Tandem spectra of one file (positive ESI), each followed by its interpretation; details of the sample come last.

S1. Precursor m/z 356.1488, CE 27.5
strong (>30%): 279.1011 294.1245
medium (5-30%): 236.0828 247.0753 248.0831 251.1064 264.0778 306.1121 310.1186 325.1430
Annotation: C20H22NO5+; most likely C20H21NO5 as [M+H]+. No structure assigned. (p = 0.91).
Fragment ions: 236.0828 C16H12O2+•; 247.0753 C17H11O2+; 248.0831 C17H12O2+•; 251.1064 C17H15O2+; 264.0778 C17H12O3+•; 279.1011 C18H15O3+ loss of C2H7NO2; 294.1245 C19H18O3+•; 306.1121 C19H16NO3+ loss of CH6O2

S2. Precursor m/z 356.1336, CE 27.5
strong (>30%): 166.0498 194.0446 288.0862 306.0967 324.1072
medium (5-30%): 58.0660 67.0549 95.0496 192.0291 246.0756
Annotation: C16H22NO8+; most likely C16H21NO8 as [M+H]+. No structure assigned. (p = 0.98).
Fragment ions: 58.0660 C3H8N+; 67.0549 C5H7+; 95.0496 C6H7O+; 166.0498 C8H8NO3+; 192.0291 C9H6NO4+; 194.0446 C9H8NO4+; 246.0756 C13H12NO4+; 288.0862 C15H14NO5+ loss of CH8O3; 306.0967 C15H16NO6+ loss of CH6O2; 324.1072 C15H18NO7+ loss of CH4O

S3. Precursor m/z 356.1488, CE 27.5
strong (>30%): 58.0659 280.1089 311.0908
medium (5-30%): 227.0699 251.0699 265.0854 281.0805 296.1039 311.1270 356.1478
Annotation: C20H22NO5+; most likely C20H21NO5 as [M+H]+. No structure assigned. (p = 0.81).
Fragment ions: 58.0659 C3H8N+; 227.0699 C14H11O3+; 251.0699 C16H11O3+; 265.0854 C17H13O3+ loss of C3H9NO2; 280.1089 C18H16O3+•; 281.0805 C17H13O4+ loss of C3H9NO; 296.1039 C18H16O4+•; 311.0908 C18H15O5+ loss of C2H7N; 311.1270 C19H19O4+ loss of CH3NO; 356.1478 C20H22NO5+ (precursor)

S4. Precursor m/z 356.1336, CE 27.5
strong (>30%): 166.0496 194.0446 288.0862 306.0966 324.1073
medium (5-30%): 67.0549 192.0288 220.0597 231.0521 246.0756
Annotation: C16H22NO8+; most likely C16H21NO8 as [M+H]+. No structure assigned. Class: Benzene and substituted derivatives. (p = 0.98).
Fragment ions: 67.0549 C5H7+; 166.0496 C8H8NO3+; 192.0288 C9H6NO4+; 194.0446 C9H8NO4+; 220.0597 C11H10NO4+; 246.0756 C13H12NO4+; 288.0862 C15H14NO5+ loss of CH8O3; 306.0966 C15H16NO6+ loss of CH6O2; 324.1073 C15H18NO7+ loss of CH4O

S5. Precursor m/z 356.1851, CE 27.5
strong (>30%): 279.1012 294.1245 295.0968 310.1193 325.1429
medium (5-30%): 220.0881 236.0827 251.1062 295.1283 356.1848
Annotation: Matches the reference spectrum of Glaucine. Formula C21H25NO4, ion [M+H]+, structure COc1cc2c(cc1OC)-c1c(OC)c(OC)cc3c1C(C2)N(C)CC3.
Fragment ions: 236.0827 C16H12O2+•; 251.1062 C17H15O2+; 279.1012 C18H15O3+ loss of C3H11NO; 294.1245 C19H18O3+•; 310.1193 C19H18O4+•; 325.1429 C20H21O4+ loss of CH5N; 356.1848 C21H26NO4+ (precursor)

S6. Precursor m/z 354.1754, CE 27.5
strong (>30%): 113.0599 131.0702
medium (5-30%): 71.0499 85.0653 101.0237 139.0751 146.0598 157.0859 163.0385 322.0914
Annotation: C14H28NO9+; most likely C14H24O9 as [M+NH4]+. No structure assigned. (p = 0.92).
Fragment ions: 71.0499 C4H7O+; 85.0653 C5H9O+; 101.0237 C4H5O3+; 113.0599 C6H9O2+; 131.0702 C6H11O3+; 139.0751 C8H11O2+; 157.0859 C8H13O3+; 163.0385 C9H7O3+

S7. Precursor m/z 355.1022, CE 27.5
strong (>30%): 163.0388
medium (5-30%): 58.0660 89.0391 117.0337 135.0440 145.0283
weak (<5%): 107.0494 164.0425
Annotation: Chlorogenic Acid, C16H18O9, [M+H]+, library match (level 2). SMILES OC(=O)C1(O)CC(O)C(O)C(OC(=O)C=Cc2ccc(O)c(O)c2)C1 The isomer Cryptochlorogenic acid (O=C(C=Cc1ccc(O)c(O)c1)OC1C(O)CC(O)(C(=O)O)CC1O) fits about as well. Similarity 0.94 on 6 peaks.
Fragment ions: 89.0391 C7H5+; 107.0494 C7H7O+; 117.0337 C8H5O+; 135.0440 C8H7O2+; 145.0283 C9H5O2+; 163.0388 C9H7O3+

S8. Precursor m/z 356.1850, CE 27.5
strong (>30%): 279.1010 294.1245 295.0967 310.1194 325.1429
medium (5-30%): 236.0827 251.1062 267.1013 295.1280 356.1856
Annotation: [M+H]+ of Glaucine (C21H25NO4); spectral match. COc1cc2c(cc1OC)-c1c(OC)c(OC)cc3c1C(C2)N(C)CC3. Compound class: Aporphines.
Fragment ions: 236.0827 C16H12O2+•; 251.1062 C17H15O2+; 267.1013 C17H15O3+ loss of C4H11NO; 279.1010 C18H15O3+ loss of C3H11NO; 294.1245 C19H18O3+•; 310.1194 C19H18O4+•; 325.1429 C20H21O4+ loss of CH5N; 356.1856 C21H26NO4+ (precursor)

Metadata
Source given for the study: Aconitum carmichaelii
MS platform: Q Exactive
Title: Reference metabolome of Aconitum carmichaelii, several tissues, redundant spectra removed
